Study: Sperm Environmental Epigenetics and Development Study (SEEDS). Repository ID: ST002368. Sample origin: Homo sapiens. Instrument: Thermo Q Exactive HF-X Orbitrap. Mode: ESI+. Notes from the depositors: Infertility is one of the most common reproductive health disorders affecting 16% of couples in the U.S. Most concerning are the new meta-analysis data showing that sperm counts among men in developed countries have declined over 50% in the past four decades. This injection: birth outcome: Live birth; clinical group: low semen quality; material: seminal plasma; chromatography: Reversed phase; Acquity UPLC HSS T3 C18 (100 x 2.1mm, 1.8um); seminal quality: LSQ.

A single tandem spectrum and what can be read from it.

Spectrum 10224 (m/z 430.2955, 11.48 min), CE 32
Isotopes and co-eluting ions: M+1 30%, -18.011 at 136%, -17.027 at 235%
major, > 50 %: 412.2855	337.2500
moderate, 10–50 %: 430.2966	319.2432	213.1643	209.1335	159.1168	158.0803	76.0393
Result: [M+H-2H2O]+ of C26H43NO6: glycocholic acid, CC(CCC(=O)NCC(=O)O)C1CCC2C3C(O)CC4CC(O)CCC4(C)C3CC(O)C12C, or an isomer much like it. Class: Steroids and steroid derivatives.
Peak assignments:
76.0393: C2H6NO2+
159.1168: C12H15+
209.1335: C16H17+
213.1643: C16H21+
319.2432: C24H31+
412.2855: C26H38NO3+
430.2966: C26H40NO4+ (precursor)
Structure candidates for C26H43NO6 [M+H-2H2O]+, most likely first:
glycocholic acid, CC(CCC(=O)NCC(=O)O)C1CCC2C3C(O)CC4CC(O)CCC4(C)C3CC(O)C12C, p=44%
none of these, p=56%
